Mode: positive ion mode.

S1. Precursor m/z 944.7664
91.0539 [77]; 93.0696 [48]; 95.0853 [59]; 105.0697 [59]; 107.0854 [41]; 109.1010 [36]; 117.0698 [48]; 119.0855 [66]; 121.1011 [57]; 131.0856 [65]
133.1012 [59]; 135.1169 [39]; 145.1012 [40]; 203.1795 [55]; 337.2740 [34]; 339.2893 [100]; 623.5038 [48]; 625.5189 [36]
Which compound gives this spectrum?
Likely formula C61H98O6 ([M+NH4]+, ion C61H102NO6+). Class: Glycerolipids. Retention time: 26.5 min.
Peak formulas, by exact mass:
- m/z 625.5189 C41H69O4+
- m/z 623.5038 C41H67O4+
- m/z 339.2893 C21H39O3+
- m/z 337.2740 C21H37O3+
- m/z 203.1795 C15H23+
- m/z 145.1012 C11H13+
- m/z 135.1169 C10H15+
- m/z 133.1012 C10H13+
- m/z 131.0856 C10H11+
- m/z 121.1011 C9H13+
- m/z 119.0855 C9H11+
- m/z 117.0698 C9H9+
- m/z 109.1010 C8H13+
- m/z 107.0854 C8H11+
- m/z 105.0697 C8H9+
- m/z 95.0853 C7H11+
- m/z 93.0696 C7H9+
- m/z 91.0539 C7H7+

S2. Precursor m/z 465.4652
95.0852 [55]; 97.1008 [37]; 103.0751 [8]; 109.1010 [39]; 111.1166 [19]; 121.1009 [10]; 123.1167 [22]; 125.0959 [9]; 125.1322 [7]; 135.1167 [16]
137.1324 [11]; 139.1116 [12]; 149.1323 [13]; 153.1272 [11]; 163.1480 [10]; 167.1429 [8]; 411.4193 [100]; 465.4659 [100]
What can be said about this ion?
Formula only (level 4): ion C31H61O2+; adduct uncertain. Retention time: 23.6 min.
Peak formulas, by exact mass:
- m/z 465.4659 C31H61O2+ precursor
- m/z 411.4193 C27H55O2+ loss of C4H6
- m/z 167.1429 C11H19O+
- m/z 163.1480 C12H19+
- m/z 153.1272 C10H17O+
- m/z 149.1323 C11H17+
- m/z 139.1116 C9H15O+
- m/z 137.1324 C10H17+
- m/z 135.1167 C10H15+
- m/z 125.1322 C9H17+
- m/z 125.0959 C8H13O+
- m/z 123.1167 C9H15+
- m/z 121.1009 C9H13+
- m/z 111.1166 C8H15+
- m/z 109.1010 C8H13+
- m/z 103.0751 C5H11O2+
- m/z 97.1008 C7H13+
- m/z 95.0852 C7H11+

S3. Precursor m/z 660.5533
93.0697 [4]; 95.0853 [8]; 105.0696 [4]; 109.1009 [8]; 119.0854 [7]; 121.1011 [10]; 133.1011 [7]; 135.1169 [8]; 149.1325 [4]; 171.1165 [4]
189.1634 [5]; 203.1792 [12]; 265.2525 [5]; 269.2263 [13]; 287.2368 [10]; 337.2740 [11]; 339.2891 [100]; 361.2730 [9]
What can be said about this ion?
Tentative composition C41H74NO5+. Retention time: 22.0 min.
Peak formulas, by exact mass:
- m/z 361.2730 C23H37O3+
- m/z 339.2891 C21H39O3+
- m/z 337.2740 C21H37O3+
- m/z 287.2368 C20H31O+
- m/z 269.2263 C20H29+
- m/z 265.2525 C18H33O+
- m/z 203.1792 C15H23+
- m/z 189.1634 C14H21+
- m/z 171.1165 C13H15+
- m/z 149.1325 C11H17+
- m/z 135.1169 C10H15+
- m/z 133.1011 C10H13+
- m/z 121.1011 C9H13+
- m/z 119.0854 C9H11+
- m/z 109.1009 C8H13+
- m/z 105.0696 C8H9+
- m/z 95.0853 C7H11+
- m/z 93.0697 C7H9+

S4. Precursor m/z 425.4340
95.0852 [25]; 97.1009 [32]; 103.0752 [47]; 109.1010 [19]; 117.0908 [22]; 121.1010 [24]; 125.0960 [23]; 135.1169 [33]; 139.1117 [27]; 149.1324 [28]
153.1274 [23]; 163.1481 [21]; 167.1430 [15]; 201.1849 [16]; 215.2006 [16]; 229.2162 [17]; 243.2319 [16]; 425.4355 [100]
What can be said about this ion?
Ion formula C28H57O2+; adduct and structure open. Retention time: 24.1 min.
Peak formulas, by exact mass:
- m/z 425.4355 C28H57O2+ precursor
- m/z 243.2319 C15H31O2+ loss of C13H26
- m/z 229.2162 C14H29O2+ loss of C14H28
- m/z 215.2006 C13H27O2+
- m/z 201.1849 C12H25O2+
- m/z 167.1430 C11H19O+
- m/z 163.1481 C12H19+
- m/z 153.1274 C10H17O+
- m/z 149.1324 C11H17+
- m/z 139.1117 C9H15O+
- m/z 135.1169 C10H15+
- m/z 125.0960 C8H13O+
- m/z 121.1010 C9H13+
- m/z 117.0908 C6H13O2+
- m/z 109.1010 C8H13+
- m/z 103.0752 C5H11O2+
- m/z 97.1009 C7H13+
- m/z 95.0852 C7H11+

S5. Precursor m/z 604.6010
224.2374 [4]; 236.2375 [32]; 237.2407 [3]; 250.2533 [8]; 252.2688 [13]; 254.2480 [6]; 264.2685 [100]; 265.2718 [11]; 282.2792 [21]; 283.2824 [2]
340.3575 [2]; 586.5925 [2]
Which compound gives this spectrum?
[M+H-H2O]+ of Cer 40:1;O2, C40H79NO3 (rule-based lipid annotation). Retention time: 24.3 min.
Peak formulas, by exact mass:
- m/z 282.2792 C18H36NO+
- m/z 264.2685 C18H34N+
- m/z 254.2480 C16H32NO+
- m/z 252.2688 C17H34N+
- m/z 250.2533 C17H32N+
- m/z 236.2375 C16H30N+

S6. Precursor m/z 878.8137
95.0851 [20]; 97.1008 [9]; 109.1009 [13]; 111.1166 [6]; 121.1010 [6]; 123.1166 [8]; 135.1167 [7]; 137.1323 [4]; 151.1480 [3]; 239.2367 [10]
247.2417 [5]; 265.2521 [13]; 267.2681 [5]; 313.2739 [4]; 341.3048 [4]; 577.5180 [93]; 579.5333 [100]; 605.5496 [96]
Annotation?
[M+NH4]+ of TG 52:1, C55H104O6 (rule-based lipid annotation). Retention time: 28.7 min.
Peak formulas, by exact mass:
- m/z 605.5496 C39H73O4+
- m/z 579.5333 C37H71O4+
- m/z 577.5180 C37H69O4+
- m/z 267.2681 C18H35O+
- m/z 265.2521 C18H33O+
- m/z 247.2417 C18H31+
- m/z 239.2367 C16H31O+
- m/z 137.1323 C10H17+
- m/z 135.1167 C10H15+
- m/z 123.1166 C9H15+
- m/z 121.1010 C9H13+
- m/z 111.1166 C8H15+
- m/z 109.1009 C8H13+
- m/z 97.1008 C7H13+
- m/z 95.0851 C7H11+

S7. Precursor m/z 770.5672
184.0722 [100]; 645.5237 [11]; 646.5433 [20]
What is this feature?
Ion formula C43H81NO8P+; adduct and structure open. Class: Glycerophospholipids. Retention time: 17.9 min.
Peak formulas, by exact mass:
- m/z 184.0722 C9H12O4+•

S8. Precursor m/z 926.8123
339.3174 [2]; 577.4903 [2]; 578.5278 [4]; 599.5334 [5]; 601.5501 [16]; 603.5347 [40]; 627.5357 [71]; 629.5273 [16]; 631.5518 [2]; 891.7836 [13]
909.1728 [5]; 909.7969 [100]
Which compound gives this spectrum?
[M+NH4]+ of TG 56:5, C59H104O6 (rule-based lipid annotation). Retention time: 27.6 min.
Peak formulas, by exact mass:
- m/z 891.7836 C59H103O5+ loss of H2O + NH3
- m/z 627.5357 C41H71O4+
- m/z 603.5347 C39H71O4+

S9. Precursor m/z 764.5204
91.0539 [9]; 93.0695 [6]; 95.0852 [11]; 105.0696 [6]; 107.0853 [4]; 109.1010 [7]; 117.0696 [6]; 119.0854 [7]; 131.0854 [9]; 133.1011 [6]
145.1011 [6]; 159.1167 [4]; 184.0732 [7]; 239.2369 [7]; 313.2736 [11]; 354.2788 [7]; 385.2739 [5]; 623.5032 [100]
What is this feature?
Ion formula C43H75NO8P+; adduct and structure open. Class: Glycerophospholipids. Retention time: 18.5 min.
Peak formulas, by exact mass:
- m/z 623.5032 C41H67O4+ loss of C2H8NO4P
- m/z 385.2739 C25H37O3+
- m/z 354.2788 C24H36NO+
- m/z 313.2736 C19H37O3+
- m/z 239.2369 C16H31O+
- m/z 184.0732 C5H15NO4P+
- m/z 145.1011 C11H13+
- m/z 133.1011 C10H13+
- m/z 131.0854 C10H11+
- m/z 119.0854 C9H11+
- m/z 117.0696 C9H9+
- m/z 109.1010 C8H13+
- m/z 107.0853 C8H11+
- m/z 105.0696 C8H9+
- m/z 95.0852 C7H11+
- m/z 93.0695 C7H9+
- m/z 91.0539 C7H7+

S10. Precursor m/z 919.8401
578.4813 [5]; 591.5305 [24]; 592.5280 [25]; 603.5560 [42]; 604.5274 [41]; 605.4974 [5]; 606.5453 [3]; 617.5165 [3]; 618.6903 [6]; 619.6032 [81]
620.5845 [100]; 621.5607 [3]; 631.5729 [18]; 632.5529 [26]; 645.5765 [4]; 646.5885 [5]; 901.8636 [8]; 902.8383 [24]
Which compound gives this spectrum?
Ion formula C57H111N2O6+; adduct and structure open. Another ion of the same compound would help confirm this. Retention time: 28.6 min.
Peak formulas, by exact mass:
- m/z 902.8383 C57H110N2O5+•
- m/z 619.6032 C41H79O3+
- m/z 618.6903 C43H88N+
- m/z 604.5274 C38H70NO4+
- m/z 603.5560 C36H75O6+
- m/z 592.5280 C37H70NO4+
- m/z 591.5305 C33H71N2O6+

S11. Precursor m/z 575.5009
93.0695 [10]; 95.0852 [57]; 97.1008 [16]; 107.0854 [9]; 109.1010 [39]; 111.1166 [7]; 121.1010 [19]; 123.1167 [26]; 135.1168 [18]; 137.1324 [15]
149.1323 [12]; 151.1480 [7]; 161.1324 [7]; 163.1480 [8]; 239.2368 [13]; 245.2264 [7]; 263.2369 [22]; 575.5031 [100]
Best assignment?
Likely formula C37H68O5 ([M+H-H2O]+, ion C37H67O4+). Retention time: 27.6 min.
Peak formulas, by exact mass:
- m/z 575.5031 C37H67O4+ precursor
- m/z 263.2369 C18H31O+
- m/z 245.2264 C18H29+
- m/z 239.2368 C16H31O+
- m/z 163.1480 C12H19+
- m/z 161.1324 C12H17+
- m/z 151.1480 C11H19+
- m/z 149.1323 C11H17+
- m/z 137.1324 C10H17+
- m/z 135.1168 C10H15+
- m/z 123.1167 C9H15+
- m/z 121.1010 C9H13+
- m/z 111.1166 C8H15+
- m/z 109.1010 C8H13+
- m/z 107.0854 C8H11+
- m/z 97.1008 C7H13+
- m/z 95.0852 C7H11+
- m/z 93.0695 C7H9+

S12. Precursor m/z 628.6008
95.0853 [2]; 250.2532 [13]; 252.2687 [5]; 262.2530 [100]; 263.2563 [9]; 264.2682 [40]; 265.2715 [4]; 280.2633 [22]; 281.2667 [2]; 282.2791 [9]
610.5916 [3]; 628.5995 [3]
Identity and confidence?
Lipid: Cer 42:3;O2 (C42H79NO3, [M+H-H2O]+). Retention time: 23.5 min.
Peak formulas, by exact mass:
- m/z 628.5995 C42H78NO2+ precursor
- m/z 282.2791 C18H36NO+
- m/z 280.2633 C18H34NO+
- m/z 264.2682 C18H34N+
- m/z 262.2530 C18H32N+
- m/z 252.2687 C17H34N+
- m/z 250.2532 C17H32N+

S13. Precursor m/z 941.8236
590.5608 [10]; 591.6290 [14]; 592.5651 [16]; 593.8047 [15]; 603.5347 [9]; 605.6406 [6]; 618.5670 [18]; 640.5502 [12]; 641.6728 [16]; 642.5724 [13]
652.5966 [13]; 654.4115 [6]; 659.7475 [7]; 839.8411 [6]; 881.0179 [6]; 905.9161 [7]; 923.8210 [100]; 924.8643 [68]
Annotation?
Ion formula C59H109N2O6+; adduct and structure open. Another ion of the same compound would help confirm this. Retention time: 27.6 min.
Peak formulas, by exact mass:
- m/z 923.8210 C59H107N2O5+ loss of H2O
- m/z 641.6728 C44H85N2+
- m/z 640.5502 C38H74NO6+
- m/z 618.5670 C36H76NO6+
- m/z 603.5347 C39H71O4+
- m/z 592.5651 C38H74NO3+

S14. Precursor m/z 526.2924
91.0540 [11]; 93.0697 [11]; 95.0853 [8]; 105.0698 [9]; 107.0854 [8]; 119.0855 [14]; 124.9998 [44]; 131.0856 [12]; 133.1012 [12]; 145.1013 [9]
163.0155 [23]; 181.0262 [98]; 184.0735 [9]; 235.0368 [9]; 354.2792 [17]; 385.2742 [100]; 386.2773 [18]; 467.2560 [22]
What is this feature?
Ion formula C27H45NO7P+; adduct and structure open. Retention time: 6.6 min.
Peak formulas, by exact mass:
- m/z 467.2560 C25H40O6P+ loss of C2H5NO
- m/z 385.2742 C25H37O3+ loss of C2H8NO4P
- m/z 354.2792 C24H36NO+ loss of C3H9O6P
- m/z 235.0368 C8H12O6P+
- m/z 184.0735 C5H15NO4P+
- m/z 181.0262 C5H10O5P+
- m/z 163.0155 C5H8O4P+
- m/z 145.1013 C11H13+
- m/z 133.1012 C10H13+
- m/z 131.0856 C10H11+
- m/z 124.9998 C2H6O4P+
- m/z 119.0855 C9H11+
- m/z 107.0854 C8H11+
- m/z 105.0698 C8H9+
- m/z 95.0853 C7H11+
- m/z 93.0697 C7H9+
- m/z 91.0540 C7H7+

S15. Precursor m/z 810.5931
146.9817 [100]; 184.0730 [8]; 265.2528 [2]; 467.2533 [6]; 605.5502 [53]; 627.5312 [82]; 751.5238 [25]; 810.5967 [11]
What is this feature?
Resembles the [M+Na]+ spectrum of PC 34:1 (m/z 782.5670); the precursor differs by +C2H4. (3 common, 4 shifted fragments) Likely C44H86NO8P, observed as [M+Na]+. Probably C2H4 more (chain two carbons longer, or two methyls); the site is not known. The scaffold is a hypothesis. Retention time: 21.8 min.
Peak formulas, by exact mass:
- m/z 810.5967 C44H86NNaO8P+ precursor
- m/z 467.2533 C23H41NaO6P+
- m/z 146.9817 C2H5NaO4P+

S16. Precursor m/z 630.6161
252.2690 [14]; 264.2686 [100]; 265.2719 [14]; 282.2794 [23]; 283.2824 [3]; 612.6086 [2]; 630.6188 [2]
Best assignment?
ceramide; Cer 18:1;O2/24:1; C42H81NO3; [M+H-H2O]+. Retention time: 24.3 min.
Peak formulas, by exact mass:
- m/z 630.6188 C42H80NO2+ precursor
- m/z 282.2794 C18H36NO+
- m/z 264.2686 C18H34N+
- m/z 252.2690 C17H34N+

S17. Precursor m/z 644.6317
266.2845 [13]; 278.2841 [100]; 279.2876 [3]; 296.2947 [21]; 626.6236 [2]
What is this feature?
Ion formula C43H82NO2+; adduct and structure open. Class: Sphingolipids. Retention time: 24.5 min.
Peak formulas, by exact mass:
- m/z 296.2947 C19H38NO+
- m/z 278.2841 C19H36N+
- m/z 266.2845 C18H36N+

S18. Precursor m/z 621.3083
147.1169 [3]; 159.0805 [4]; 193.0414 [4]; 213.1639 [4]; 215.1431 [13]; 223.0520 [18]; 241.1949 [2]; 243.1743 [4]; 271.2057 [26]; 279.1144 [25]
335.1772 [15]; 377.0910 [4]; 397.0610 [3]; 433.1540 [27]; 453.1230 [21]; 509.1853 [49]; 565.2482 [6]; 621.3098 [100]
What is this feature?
Likely formula C33H50O7P2 ([M+H]+, ion C33H51O7P2+). Class: Benzene and substituted derivatives. Retention time: 12.1 min.
Structure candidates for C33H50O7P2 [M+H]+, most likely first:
- CC(C)(C)c1ccc(OP2OCC3(CO2)COP(=O)(Oc2ccc(C(C)(C)C)cc2C(C)(C)C)OC3)c(C(C)(C)C)c1 30%
- CC(C)(C)c1ccc(OP2(=O)OCC3(CO2)COP(=O)(c2ccc(C(C)(C)C)cc2C(C)(C)C)OC3)c(C(C)(C)C)c1 (in silico) 4%
- other 66%
Peak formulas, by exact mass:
- m/z 621.3098 C33H51O7P2+ precursor
- m/z 565.2482 C29H43O7P2+ loss of C4H8
- m/z 509.1853 C25H35O7P2+ loss of C8H16
- m/z 453.1230 C21H27O7P2+ loss of C12H24
- m/z 433.1540 C19H31O7P2+ loss of C14H20
- m/z 397.0610 C17H19O7P2+
- m/z 377.0910 C15H23O7P2+
- m/z 335.1772 C19H28O3P+
- m/z 279.1144 C15H20O3P+
- m/z 271.2057 C19H27O+
- m/z 243.1743 C17H23O+
- m/z 241.1949 C18H25+
- m/z 223.0520 C11H12O3P+
- m/z 215.1431 C15H19O+
- m/z 213.1639 C16H21+
- m/z 159.0805 C11H11O+
- m/z 147.1169 C11H15+

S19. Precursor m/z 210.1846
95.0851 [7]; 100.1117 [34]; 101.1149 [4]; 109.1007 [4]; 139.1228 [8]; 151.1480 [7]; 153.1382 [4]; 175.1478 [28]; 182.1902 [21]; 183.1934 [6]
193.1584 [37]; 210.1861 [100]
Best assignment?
Ion formula C13H24NO+; adduct and structure open. Retention time: 8.3 min.
Peak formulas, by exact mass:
- m/z 210.1861 C13H24NO+ precursor
- m/z 193.1584 C13H21O+ loss of NH3
- m/z 182.1902 C12H24N+ loss of CO
- m/z 175.1478 C13H19+ loss of H2O + NH3
- m/z 151.1480 C11H19+ loss of C2H5NO
- m/z 109.1007 C8H13+ loss of C5H11NO
- m/z 100.1117 C6H14N+ loss of C7H10O
- m/z 95.0851 C7H11+ loss of C6H13NO

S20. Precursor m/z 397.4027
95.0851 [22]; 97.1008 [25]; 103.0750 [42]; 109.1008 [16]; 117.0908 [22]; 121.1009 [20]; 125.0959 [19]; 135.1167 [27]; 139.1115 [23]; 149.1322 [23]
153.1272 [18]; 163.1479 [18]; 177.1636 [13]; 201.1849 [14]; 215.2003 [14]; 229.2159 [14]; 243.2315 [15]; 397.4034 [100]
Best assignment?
Tentative composition C26H53O2+. Class: Fatty Acyls. Retention time: 22.9 min.
Peak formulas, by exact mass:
- m/z 397.4034 C26H53O2+ precursor
- m/z 243.2315 C15H31O2+ loss of C11H22
- m/z 229.2159 C14H29O2+ loss of C12H24
- m/z 215.2003 C13H27O2+ loss of C13H26
- m/z 201.1849 C12H25O2+ loss of C14H28
- m/z 177.1636 C13H21+
- m/z 163.1479 C12H19+
- m/z 153.1272 C10H17O+
- m/z 149.1322 C11H17+
- m/z 139.1115 C9H15O+
- m/z 135.1167 C10H15+
- m/z 125.0959 C8H13O+
- m/z 121.1009 C9H13+
- m/z 117.0908 C6H13O2+
- m/z 109.1008 C8H13+
- m/z 103.0750 C5H11O2+
- m/z 97.1008 C7H13+
- m/z 95.0851 C7H11+

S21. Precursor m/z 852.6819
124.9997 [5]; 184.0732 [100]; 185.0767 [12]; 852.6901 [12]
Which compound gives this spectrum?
Level 3: PC O-42:4 | C50H94NO7P | [M+H]+. Retention time: 23.8 min.
Peak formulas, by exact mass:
- m/z 852.6901 C50H95NO7P+ precursor
- m/z 184.0732 C5H15NO4P+
- m/z 124.9997 C2H6O4P+

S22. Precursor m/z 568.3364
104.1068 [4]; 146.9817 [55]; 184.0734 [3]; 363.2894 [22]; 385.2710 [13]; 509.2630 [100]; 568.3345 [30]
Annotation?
Lipid LPC 20:3 (C28H52NO7P, [M+Na]+); chains and positions are not fixed. Retention time: 7.0 min.
Peak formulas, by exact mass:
- m/z 568.3345 C28H52NNaO7P+ precursor
- m/z 509.2630 C25H43NaO7P+ loss of C3H9N
- m/z 363.2894 C23H39O3+
- m/z 146.9817 C2H5NaO4P+

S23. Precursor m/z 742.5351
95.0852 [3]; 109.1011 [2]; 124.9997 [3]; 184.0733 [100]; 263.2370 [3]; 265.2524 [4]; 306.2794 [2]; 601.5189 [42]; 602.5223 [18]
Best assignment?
Ion formula C41H77NO8P+; adduct and structure open. Class: Glycerophospholipids. Retention time: 19.4 min.
Peak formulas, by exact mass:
- m/z 601.5189 C39H69O4+ loss of C2H8NO4P
- m/z 265.2524 C18H33O+
- m/z 184.0733 C5H15NO4P+

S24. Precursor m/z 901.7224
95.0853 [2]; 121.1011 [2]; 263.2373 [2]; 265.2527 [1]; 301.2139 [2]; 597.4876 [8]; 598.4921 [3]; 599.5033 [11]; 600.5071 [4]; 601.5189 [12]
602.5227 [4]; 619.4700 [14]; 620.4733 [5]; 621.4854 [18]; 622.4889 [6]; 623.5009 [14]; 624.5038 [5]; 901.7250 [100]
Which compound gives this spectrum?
Likely formula C57H98O6 ([M+Na]+, ion C57H98NaO6+). Class: Glycerolipids. Retention time: 26.8 min.
Peak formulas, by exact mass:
- m/z 901.7250 C57H98NaO6+ precursor
- m/z 301.2139 C18H30NaO2+
- m/z 265.2527 C18H33O+
- m/z 263.2373 C18H31O+
- m/z 121.1011 C9H13+
- m/z 95.0853 C7H11+

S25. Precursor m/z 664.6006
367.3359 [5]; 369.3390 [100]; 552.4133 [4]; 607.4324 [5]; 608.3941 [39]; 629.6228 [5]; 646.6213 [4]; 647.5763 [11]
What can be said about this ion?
Ion formula C45H78NO2+; adduct and structure open. Class: Steroids and steroid derivatives. Another ion of the same compound would help confirm this. Retention time: 27.8 min.
Peak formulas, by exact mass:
- m/z 647.5763 C45H75O2+ loss of NH3
- m/z 369.3390 C26H43N+•
- m/z 367.3359 C27H43+

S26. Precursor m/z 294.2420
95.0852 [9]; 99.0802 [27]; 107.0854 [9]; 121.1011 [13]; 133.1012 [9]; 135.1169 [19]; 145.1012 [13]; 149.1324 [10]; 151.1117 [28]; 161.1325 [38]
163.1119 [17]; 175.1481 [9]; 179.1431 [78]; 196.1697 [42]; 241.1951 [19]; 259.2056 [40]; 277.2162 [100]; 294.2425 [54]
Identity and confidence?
Ion formula C18H32NO2+; adduct and structure open. Retention time: 5.0 min.
Peak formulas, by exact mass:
- m/z 294.2425 C18H32NO2+ precursor
- m/z 277.2162 C18H29O2+ loss of NH3
- m/z 259.2056 C18H27O+ loss of H2O + NH3
- m/z 241.1951 C18H25+ loss of 2 H2O + NH3
- m/z 196.1697 C12H22NO+ loss of C6H10O
- m/z 179.1431 C12H19O+ loss of C6H13NO
- m/z 175.1481 C13H19+ loss of C5H13NO2
- m/z 163.1119 C11H15O+ loss of C7H17NO
- m/z 161.1325 C12H17+ loss of C6H15NO2
- m/z 151.1117 C10H15O+ loss of C8H17NO
- m/z 149.1324 C11H17+ loss of C7H15NO2
- m/z 145.1012 C11H13+ loss of C7H19NO2
- m/z 135.1169 C10H15+ loss of C8H17NO2
- m/z 133.1012 C10H13+ loss of C8H19NO2
- m/z 121.1011 C9H13+ loss of C9H19NO2
- m/z 107.0854 C8H11+ loss of C10H21NO2
- m/z 99.0802 C6H11O+ loss of C12H21NO
- m/z 95.0852 C7H11+ loss of C11H21NO2

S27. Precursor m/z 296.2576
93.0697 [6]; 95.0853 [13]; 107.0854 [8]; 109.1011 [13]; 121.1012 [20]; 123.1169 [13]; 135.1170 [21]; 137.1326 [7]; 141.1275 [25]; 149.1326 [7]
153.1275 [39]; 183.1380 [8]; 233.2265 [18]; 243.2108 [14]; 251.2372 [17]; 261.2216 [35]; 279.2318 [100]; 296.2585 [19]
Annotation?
Ion formula C18H34NO2+; adduct and structure open. Retention time: 5.9 min.
Peak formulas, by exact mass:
- m/z 296.2585 C18H34NO2+ precursor
- m/z 279.2318 C18H31O2+ loss of NH3
- m/z 261.2216 C18H29O+ loss of H2O + NH3
- m/z 251.2372 C17H31O+ loss of CH3NO
- m/z 243.2108 C18H27+ loss of 2 H2O + NH3
- m/z 233.2265 C17H29+ loss of CH5NO2
- m/z 183.1380 C11H19O2+ loss of C7H15N
- m/z 153.1275 C10H17O+ loss of C8H17NO
- m/z 149.1326 C11H17+ loss of C7H17NO2
- m/z 141.1275 C9H17O+ loss of C9H17NO
- m/z 137.1326 C10H17+ loss of C8H17NO2
- m/z 135.1170 C10H15+ loss of C8H19NO2
- m/z 123.1169 C9H15+ loss of C9H19NO2
- m/z 121.1012 C9H13+ loss of C9H21NO2
- m/z 109.1011 C8H13+ loss of C10H21NO2
- m/z 107.0854 C8H11+ loss of C10H23NO2
- m/z 95.0853 C7H11+
- m/z 93.0697 C7H9+

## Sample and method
Organism or sample type: Homo sapiens
Sample metadata: extract: modified Folch chloroform/methanol; material: plasma; method: LC-MS positive mode, Orbitrap Velos, CSH column
Study: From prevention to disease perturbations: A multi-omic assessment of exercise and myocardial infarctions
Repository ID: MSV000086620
